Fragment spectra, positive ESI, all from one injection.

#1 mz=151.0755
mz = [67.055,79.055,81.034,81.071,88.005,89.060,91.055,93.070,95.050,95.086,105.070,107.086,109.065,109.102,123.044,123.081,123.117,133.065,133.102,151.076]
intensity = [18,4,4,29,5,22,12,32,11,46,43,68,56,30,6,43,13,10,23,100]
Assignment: The ion is C9H11O2+. Elutes at 15.8 min.
Peak formulas, by exact mass: 151.076: C9H11O2+ (precursor) | 133.065: C9H9O+ | 123.081: C8H11O+ | 123.044: C7H7O2+ | 109.065: C7H9O+ | 107.086: C8H11+ | 105.070: C8H9+ | 95.086: C7H11+ | 95.050: C6H7O+ | 93.070: C7H9+ | 91.055: C7H7+ | 81.071: C6H9+ | 81.034: C5H5O+ | 79.055: C6H7+ | 67.055: C5H7+

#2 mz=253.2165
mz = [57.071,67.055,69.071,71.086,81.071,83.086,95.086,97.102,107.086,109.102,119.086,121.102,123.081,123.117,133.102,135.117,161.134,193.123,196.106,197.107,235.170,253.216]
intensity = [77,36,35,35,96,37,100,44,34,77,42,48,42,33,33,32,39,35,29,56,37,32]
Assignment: The ion is C16H29O2+. Elutes at 15.9 min.
Peak formulas, by exact mass: 253.216: C16H29O2+ (precursor) | 135.117: C10H15+ | 133.102: C10H13+ | 123.117: C9H15+ | 123.081: C8H11O+ | 121.102: C9H13+ | 119.086: C9H11+ | 109.102: C8H13+ | 107.086: C8H11+ | 97.102: C7H13+ | 95.086: C7H11+ | 83.086: C6H11+ | 81.071: C6H9+ | 71.086: C5H11+ | 69.071: C5H9+ | 67.055: C5H7+ | 57.071: C4H9+

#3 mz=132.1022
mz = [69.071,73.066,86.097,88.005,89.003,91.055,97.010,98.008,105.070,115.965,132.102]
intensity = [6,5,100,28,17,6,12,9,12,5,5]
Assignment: Likely formula C6H13NO2 ([M+H]+, ion C6H14NO2+). Likely class: Carboxylic acids and derivatives. Elutes at 15.9 min.
Ranked candidates for C6H13NO2 [M+H]+: Leucine, CC(C)CC(N)C(=O)O, p=0.13 | Isoleucine, CCC(C)C(N)C(=O)O, p=0.06 | Norleucine, CCCCC(N)C(=O)O, p=0.04 | none of these, p=0.77
Peak formulas, by exact mass: 132.102: C6H14NO2+ (precursor) | 86.097: C5H12N+ | 73.066: C4H9O+ | 69.071: C5H9+

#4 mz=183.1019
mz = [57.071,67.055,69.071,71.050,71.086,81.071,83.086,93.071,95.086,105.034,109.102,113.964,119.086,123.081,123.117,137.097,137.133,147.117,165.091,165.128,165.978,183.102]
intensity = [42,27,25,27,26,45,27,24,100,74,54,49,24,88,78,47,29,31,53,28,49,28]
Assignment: Likely formula C10H14O3 ([M+H]+, ion C10H15O3+). Elutes at 15.9 min.
Peak formulas, by exact mass: 183.102: C10H15O3+ (precursor) | 165.091: C10H13O2+ | 137.097: C9H13O+ | 123.081: C8H11O+ | 119.086: C9H11+ | 109.102: C8H13+ | 105.034: C7H5O+ | 95.086: C7H11+ | 93.071: C7H9+ | 83.086: C6H11+ | 81.071: C6H9+ | 71.086: C5H11+ | 71.050: C4H7O+ | 69.071: C5H9+ | 67.055: C5H7+ | 57.071: C4H9+

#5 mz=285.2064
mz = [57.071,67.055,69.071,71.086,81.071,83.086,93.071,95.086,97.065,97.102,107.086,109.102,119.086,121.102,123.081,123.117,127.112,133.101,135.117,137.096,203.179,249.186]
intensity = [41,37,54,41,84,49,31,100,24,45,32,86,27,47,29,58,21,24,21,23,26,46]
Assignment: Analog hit: FA 18:1;O2 | [M+H]+ | delta -30.0470 | -C2H6. 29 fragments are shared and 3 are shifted. So [M+H]+ of C16H28O4. The formula is firmer than the structure. Elutes at 15.9 min.
Peak formulas, by exact mass: 249.186: C16H25O2+ | 135.117: C10H15+ | 123.117: C9H15+ | 123.081: C8H11O+ | 121.102: C9H13+ | 119.086: C9H11+ | 109.102: C8H13+ | 107.086: C8H11+ | 97.102: C7H13+ | 97.065: C6H9O+ | 95.086: C7H11+ | 93.071: C7H9+ | 83.086: C6H11+ | 81.071: C6H9+ | 71.086: C5H11+ | 69.071: C5H9+ | 67.055: C5H7+ | 57.071: C4H9+

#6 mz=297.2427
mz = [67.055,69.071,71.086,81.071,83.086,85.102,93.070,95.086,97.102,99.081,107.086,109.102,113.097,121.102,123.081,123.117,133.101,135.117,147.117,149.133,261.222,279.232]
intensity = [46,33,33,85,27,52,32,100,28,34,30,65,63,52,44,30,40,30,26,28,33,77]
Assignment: The ion is C18H33O3+. Elutes at 15.9 min.
Peak formulas, by exact mass: 279.232: C18H31O2+ | 261.222: C18H29O+ | 149.133: C11H17+ | 147.117: C11H15+ | 135.117: C10H15+ | 133.101: C10H13+ | 123.117: C9H15+ | 123.081: C8H11O+ | 121.102: C9H13+ | 113.097: C7H13O+ | 109.102: C8H13+ | 107.086: C8H11+ | 99.081: C6H11O+ | 97.102: C7H13+ | 95.086: C7H11+ | 93.070: C7H9+ | 85.102: C6H13+ | 83.086: C6H11+ | 81.071: C6H9+ | 71.086: C5H11+ | 69.071: C5H9+ | 67.055: C5H7+

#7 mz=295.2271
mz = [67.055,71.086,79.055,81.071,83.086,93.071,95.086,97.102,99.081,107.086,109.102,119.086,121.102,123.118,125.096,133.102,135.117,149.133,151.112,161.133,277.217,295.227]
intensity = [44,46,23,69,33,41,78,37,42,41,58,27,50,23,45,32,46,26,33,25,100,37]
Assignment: The ion is C18H31O3+. Elutes at 15.9 min.
Peak formulas, by exact mass: 295.227: C18H31O3+ (precursor) | 277.217: C18H29O2+ | 161.133: C12H17+ | 151.112: C10H15O+ | 149.133: C11H17+ | 135.117: C10H15+ | 133.102: C10H13+ | 125.096: C8H13O+ | 123.118: C9H15+ | 121.102: C9H13+ | 119.086: C9H11+ | 109.102: C8H13+ | 107.086: C8H11+ | 99.081: C6H11O+ | 97.102: C7H13+ | 95.086: C7H11+ | 93.071: C7H9+ | 83.086: C6H11+ | 81.071: C6H9+ | 79.055: C6H7+ | 71.086: C5H11+ | 67.055: C5H7+

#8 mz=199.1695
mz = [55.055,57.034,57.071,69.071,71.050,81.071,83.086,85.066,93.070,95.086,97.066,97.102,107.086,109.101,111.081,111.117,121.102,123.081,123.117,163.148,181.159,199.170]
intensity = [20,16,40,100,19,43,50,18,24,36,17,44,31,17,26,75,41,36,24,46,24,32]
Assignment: Likely formula C12H22O2 ([M+H]+, ion C12H23O2+). Elutes at 15.9 min.
Ranked candidates for C12H22O2 [M+H]+: 5-Dodecanolide, CCCCCCCC1CCCC(=O)O1, p=0.06 | oct-7-enyl 2-methylpropanoate, C=CCCCCCCOC(=O)C(C)C, p=0.04 | none of these, p=0.90
Peak formulas, by exact mass: 199.170: C12H23O2+ (precursor) | 181.159: C12H21O+ | 163.148: C12H19+ | 123.117: C9H15+ | 121.102: C9H13+ | 111.117: C8H15+ | 111.081: C7H11O+ | 109.101: C8H13+ | 107.086: C8H11+ | 97.102: C7H13+ | 97.066: C6H9O+ | 95.086: C7H11+ | 93.070: C7H9+ | 85.066: C5H9O+ | 83.086: C6H11+ | 81.071: C6H9+ | 71.050: C4H7O+ | 69.071: C5H9+ | 57.071: C4H9+ | 57.034: C3H5O+ | 55.055: C4H7+

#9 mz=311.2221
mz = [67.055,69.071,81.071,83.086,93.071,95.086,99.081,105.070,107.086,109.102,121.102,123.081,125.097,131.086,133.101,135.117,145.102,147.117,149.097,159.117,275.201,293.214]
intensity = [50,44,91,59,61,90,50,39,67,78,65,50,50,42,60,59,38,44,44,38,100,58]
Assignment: The ion is C18H31O4+. Likely class: Fatty Acyls. Elutes at 15.9 min.
Peak formulas, by exact mass: 275.201: C18H27O2+ | 159.117: C12H15+ | 149.097: C10H13O+ | 147.117: C11H15+ | 145.102: C11H13+ | 135.117: C10H15+ | 133.101: C10H13+ | 131.086: C10H11+ | 125.097: C8H13O+ | 123.081: C8H11O+ | 121.102: C9H13+ | 109.102: C8H13+ | 107.086: C8H11+ | 105.070: C8H9+ | 99.081: C6H11O+ | 95.086: C7H11+ | 93.071: C7H9+ | 83.086: C6H11+ | 81.071: C6H9+ | 69.071: C5H9+ | 67.055: C5H7+

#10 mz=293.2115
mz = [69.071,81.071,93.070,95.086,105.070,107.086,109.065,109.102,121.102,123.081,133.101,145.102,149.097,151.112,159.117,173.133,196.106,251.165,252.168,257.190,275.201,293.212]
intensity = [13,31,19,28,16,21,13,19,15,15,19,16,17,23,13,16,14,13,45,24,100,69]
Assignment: The ion is C18H29O3+. Elutes at 15.9 min.
Peak formulas, by exact mass: 293.212: C18H29O3+ (precursor) | 275.201: C18H27O2+ | 257.190: C18H25O+ | 251.165: C15H23O3+ | 173.133: C13H17+ | 159.117: C12H15+ | 151.112: C10H15O+ | 149.097: C10H13O+ | 145.102: C11H13+ | 133.101: C10H13+ | 123.081: C8H11O+ | 121.102: C9H13+ | 109.102: C8H13+ | 109.065: C7H9O+ | 107.086: C8H11+ | 105.070: C8H9+ | 95.086: C7H11+ | 93.070: C7H9+ | 81.071: C6H9+ | 69.071: C5H9+

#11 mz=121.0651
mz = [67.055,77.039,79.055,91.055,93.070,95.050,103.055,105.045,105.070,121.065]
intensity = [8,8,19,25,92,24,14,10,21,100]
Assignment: The ion is C8H9O+. Likely class: Benzene and substituted derivatives. Elutes at 15.9 min.
Peak formulas, by exact mass: 121.065: C8H9O+ (precursor) | 103.055: C8H7+ | 95.050: C6H7O+ | 93.070: C7H9+ | 91.055: C7H7+ | 79.055: C6H7+ | 77.039: C6H5+ | 67.055: C5H7+

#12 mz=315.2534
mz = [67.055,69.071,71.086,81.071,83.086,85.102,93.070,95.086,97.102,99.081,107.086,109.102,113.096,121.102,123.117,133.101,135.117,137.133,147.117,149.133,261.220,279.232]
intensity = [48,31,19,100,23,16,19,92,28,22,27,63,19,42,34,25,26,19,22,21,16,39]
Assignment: Likely formula C18H34O4 ([M+H]+, ion C18H35O4+). Elutes at 15.9 min.
Ranked candidates for C18H34O4 [M+H]+: 18-hydroxy-(9,10)-epoxy-octadecanoate, O=C(O)CCCCCCCC1OC1CCCCCCCCO, p=0.10 | none of these, p=0.90
Peak formulas, by exact mass: 279.232: C18H31O2+ | 149.133: C11H17+ | 147.117: C11H15+ | 137.133: C10H17+ | 135.117: C10H15+ | 133.101: C10H13+ | 123.117: C9H15+ | 121.102: C9H13+ | 113.096: C7H13O+ | 109.102: C8H13+ | 107.086: C8H11+ | 99.081: C6H11O+ | 97.102: C7H13+ | 95.086: C7H11+ | 93.070: C7H9+ | 85.102: C6H13+ | 83.086: C6H11+ | 81.071: C6H9+ | 71.086: C5H11+ | 69.071: C5H9+ | 67.055: C5H7+

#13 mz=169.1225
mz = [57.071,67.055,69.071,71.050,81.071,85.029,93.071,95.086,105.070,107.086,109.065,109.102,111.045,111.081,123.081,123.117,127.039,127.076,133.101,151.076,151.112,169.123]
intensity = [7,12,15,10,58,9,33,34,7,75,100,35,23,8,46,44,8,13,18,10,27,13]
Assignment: The ion is C10H17O2+. Elutes at 15.9 min.
Peak formulas, by exact mass: 169.123: C10H17O2+ (precursor) | 151.112: C10H15O+ | 133.101: C10H13+ | 127.076: C7H11O2+ | 123.117: C9H15+ | 123.081: C8H11O+ | 111.081: C7H11O+ | 111.045: C6H7O2+ | 109.102: C8H13+ | 109.065: C7H9O+ | 107.086: C8H11+ | 105.070: C8H9+ | 95.086: C7H11+ | 93.071: C7H9+ | 85.029: C4H5O2+ | 81.071: C6H9+ | 71.050: C4H7O+ | 69.071: C5H9+ | 67.055: C5H7+ | 57.071: C4H9+

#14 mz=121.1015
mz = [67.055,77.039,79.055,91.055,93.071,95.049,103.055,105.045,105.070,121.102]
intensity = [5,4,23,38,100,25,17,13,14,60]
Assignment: The ion is C9H13+. Elutes at 15.9 min.
Ranked candidates for C9H14O [M+H-H2O]+: 2-methylocta-3,5,7-trien-2-ol, C=CC=CC=CC(C)(C)O, p=0.06 | nona-3,5,7-trien-2-ol, CC=CC=CC=CC(C)O, p=0.06 | 2,6-dimethylhept-5-en-3-yn-2-ol, CC(C)=CC#CC(C)(C)O, p=0.04 | none of these, p=0.84
Peak formulas, by exact mass: 121.102: C9H13+ (precursor) | 105.070: C8H9+ | 93.071: C7H9+ | 91.055: C7H7+ | 79.055: C6H7+ | 77.039: C6H5+ | 67.055: C5H7+

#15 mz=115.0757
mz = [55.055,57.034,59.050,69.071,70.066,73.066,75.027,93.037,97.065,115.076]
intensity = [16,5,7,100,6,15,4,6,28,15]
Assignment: Likely formula C6H10O2 ([M+H]+, ion C6H11O2+). Likely class: Lactones. Elutes at 15.9 min.
Peak formulas, by exact mass: 115.076: C6H11O2+ (precursor) | 97.065: C6H9O+ | 73.066: C4H9O+ | 69.071: C5H9+ | 59.050: C3H7O+ | 57.034: C3H5O+ | 55.055: C4H7+

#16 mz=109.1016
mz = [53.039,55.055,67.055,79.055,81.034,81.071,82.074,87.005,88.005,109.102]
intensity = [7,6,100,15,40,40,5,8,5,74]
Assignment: The ion is C8H13+. Elutes at 15.9 min.
Peak formulas, by exact mass: 109.102: C8H13+ (precursor) | 81.071: C6H9+ | 79.055: C6H7+ | 67.055: C5H7+ | 55.055: C4H7+ | 53.039: C4H5+

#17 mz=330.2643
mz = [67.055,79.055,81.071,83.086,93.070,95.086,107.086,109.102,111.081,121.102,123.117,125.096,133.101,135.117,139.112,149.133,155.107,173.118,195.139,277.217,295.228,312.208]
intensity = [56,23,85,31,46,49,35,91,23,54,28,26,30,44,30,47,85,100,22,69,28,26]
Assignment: Likely formula C18H32O4 ([M+NH4]+, ion C18H36NO4+). Elutes at 15.9 min.
Peak formulas, by exact mass: 295.228: C18H31O3+ | 277.217: C18H29O2+ | 173.118: C9H17O3+ | 155.107: C9H15O2+ | 149.133: C11H17+ | 139.112: C9H15O+ | 135.117: C10H15+ | 133.101: C10H13+ | 125.096: C8H13O+ | 123.117: C9H15+ | 121.102: C9H13+ | 111.081: C7H11O+ | 109.102: C8H13+ | 107.086: C8H11+ | 95.086: C7H11+ | 93.070: C7H9+ | 83.086: C6H11+ | 81.071: C6H9+ | 79.055: C6H7+ | 67.055: C5H7+

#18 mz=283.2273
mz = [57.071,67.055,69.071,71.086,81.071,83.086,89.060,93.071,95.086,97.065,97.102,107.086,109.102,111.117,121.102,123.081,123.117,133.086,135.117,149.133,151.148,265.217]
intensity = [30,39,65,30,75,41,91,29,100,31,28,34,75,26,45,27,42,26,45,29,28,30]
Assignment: The ion is C17H31O3+. Elutes at 15.9 min.
Peak formulas, by exact mass: 265.217: C17H29O2+ | 151.148: C11H19+ | 149.133: C11H17+ | 135.117: C10H15+ | 123.117: C9H15+ | 123.081: C8H11O+ | 121.102: C9H13+ | 111.117: C8H15+ | 109.102: C8H13+ | 107.086: C8H11+ | 97.102: C7H13+ | 97.065: C6H9O+ | 95.086: C7H11+ | 93.071: C7H9+ | 83.086: C6H11+ | 81.071: C6H9+ | 71.086: C5H11+ | 69.071: C5H9+ | 67.055: C5H7+ | 57.071: C4H9+

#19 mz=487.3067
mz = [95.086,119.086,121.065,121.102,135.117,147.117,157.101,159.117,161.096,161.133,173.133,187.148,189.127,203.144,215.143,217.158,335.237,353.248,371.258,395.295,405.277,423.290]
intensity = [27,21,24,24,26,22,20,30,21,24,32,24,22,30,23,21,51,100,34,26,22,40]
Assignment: The ion is C29H43O6+. Elutes at 15.9 min.
Peak formulas, by exact mass: 423.290: C28H39O3+ | 395.295: C27H39O2+ | 371.258: C24H35O3+ | 353.248: C24H33O2+ | 335.237: C24H31O+ | 217.158: C15H21O+ | 215.143: C15H19O+ | 203.144: C14H19O+ | 189.127: C13H17O+ | 187.148: C14H19+ | 173.133: C13H17+ | 161.133: C12H17+ | 161.096: C11H13O+ | 159.117: C12H15+ | 147.117: C11H15+ | 135.117: C10H15+ | 121.102: C9H13+ | 121.065: C8H9O+ | 119.086: C9H11+ | 95.086: C7H11+

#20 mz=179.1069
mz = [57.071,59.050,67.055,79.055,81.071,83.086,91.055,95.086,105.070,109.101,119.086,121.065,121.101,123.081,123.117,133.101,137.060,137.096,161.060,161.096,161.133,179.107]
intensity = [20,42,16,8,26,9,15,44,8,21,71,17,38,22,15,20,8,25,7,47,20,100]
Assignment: The ion is C11H15O2+. Elutes at 15.9 min.
Peak formulas, by exact mass: 179.107: C11H15O2+ (precursor) | 161.096: C11H13O+ | 137.096: C9H13O+ | 137.060: C8H9O2+ | 133.101: C10H13+ | 123.117: C9H15+ | 123.081: C8H11O+ | 121.101: C9H13+ | 121.065: C8H9O+ | 119.086: C9H11+ | 109.101: C8H13+ | 105.070: C8H9+ | 95.086: C7H11+ | 91.055: C7H7+ | 83.086: C6H11+ | 81.071: C6H9+ | 79.055: C6H7+ | 67.055: C5H7+ | 59.050: C3H7O+ | 57.071: C4H9+

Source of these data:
Source: Mus musculus
MS platform: Q-Exactive
Study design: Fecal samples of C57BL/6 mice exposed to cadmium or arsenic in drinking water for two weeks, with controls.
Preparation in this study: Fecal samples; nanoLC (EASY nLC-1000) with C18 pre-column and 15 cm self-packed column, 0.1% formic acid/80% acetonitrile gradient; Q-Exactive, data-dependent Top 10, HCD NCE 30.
Time: 2 weeks exposure
Medium: drinking water
Method: nanoLC Q-Exactive positive DDA
Material: feces
Strain: C57BL/6
Project: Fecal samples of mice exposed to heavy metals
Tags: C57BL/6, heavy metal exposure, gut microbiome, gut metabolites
